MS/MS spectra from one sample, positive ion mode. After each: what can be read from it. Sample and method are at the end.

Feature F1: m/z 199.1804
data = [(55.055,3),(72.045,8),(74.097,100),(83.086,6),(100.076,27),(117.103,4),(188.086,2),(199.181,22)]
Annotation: Likely formula C11H22N2O ([M+H]+, ion C11H23N2O+). Class: Organic carbonic acids and derivatives. (p = 0.96). Eluted at 296 s.
Candidates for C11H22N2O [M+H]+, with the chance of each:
  3-cyclohexyl-1,1-diethylurea, CCN(CC)C(=O)NC1CCCCC1, p=0.20
  other, p=0.80
Peaks:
  72.045 C3H6NO+
  74.097 C4H12N+
  83.086 C6H11+
  100.076 C5H10NO+ loss of C6H13N
  199.181 C11H23N2O+ (precursor)

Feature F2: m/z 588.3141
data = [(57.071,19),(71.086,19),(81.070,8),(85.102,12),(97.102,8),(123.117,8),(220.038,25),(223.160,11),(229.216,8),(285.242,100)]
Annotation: Composition C25H51NO12P+; not identified further. (p = 0.90). Eluted at 291 s.
Peaks:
  57.071 C4H9+
  71.086 C5H11+
  81.070 C6H9+
  85.102 C6H13+
  97.102 C7H13+
  123.117 C9H15+
  220.038 C7H11NO5P+
  229.216 C14H29O2+
  285.242 C17H33O3+

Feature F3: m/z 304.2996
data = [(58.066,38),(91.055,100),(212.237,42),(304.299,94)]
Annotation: Benzododecinium, CCCCCCCCCCCC[N+](C)(C)Cc1ccccc1 or a close isomer (C21H38N, [M]+). Class: Benzene and substituted derivatives. (p = 0.97). Eluted at 294 s.
Candidates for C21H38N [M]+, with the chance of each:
  Benzododecinium, CCCCCCCCCCCC[N+](C)(C)Cc1ccccc1, p=0.97
  other, p=0.03
Peaks:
  58.066 C3H8N+
  91.055 C7H7+
  212.237 C14H30N+ loss of C7H8
  304.299 C21H38N+ (precursor)

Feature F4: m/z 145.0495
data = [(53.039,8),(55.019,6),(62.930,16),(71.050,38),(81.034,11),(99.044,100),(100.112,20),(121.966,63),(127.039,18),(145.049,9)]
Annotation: Composition C6H9O4+; not identified further. May be an in-source fragment. (p = 1.00). Eluted at 301 s.
Peaks:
  53.039 C4H5+ loss of C2H4O4
  55.019 C3H3O+ loss of C3H6O3
  71.050 C4H7O+ loss of C2H2O3
  81.034 C5H5O+ loss of CH2O2 + H2O
  99.044 C5H7O2+ loss of CH2O2
  127.039 C6H7O3+ loss of H2O
  145.049 C6H9O4+ (precursor)

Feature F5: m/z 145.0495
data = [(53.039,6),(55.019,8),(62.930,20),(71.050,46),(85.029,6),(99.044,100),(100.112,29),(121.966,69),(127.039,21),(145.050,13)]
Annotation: Composition C6H9O4+; not identified further. May be an in-source fragment. (p = 1.00). Eluted at 294 s.
Peaks:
  53.039 C4H5+ loss of C2H4O4
  55.019 C3H3O+ loss of C3H6O3
  71.050 C4H7O+ loss of C2H2O3
  85.029 C4H5O2+ loss of C2H4O2
  99.044 C5H7O2+ loss of CH2O2
  127.039 C6H7O3+ loss of H2O
  145.050 C6H9O4+ (precursor)

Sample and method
The study covers: Botrytis cinerea, Bacillus subtilis
Mass spectrometer: Q Exactive HF
Run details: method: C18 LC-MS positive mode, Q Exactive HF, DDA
Dataset: Botrytis-Bacillus - Interaction
Keywords: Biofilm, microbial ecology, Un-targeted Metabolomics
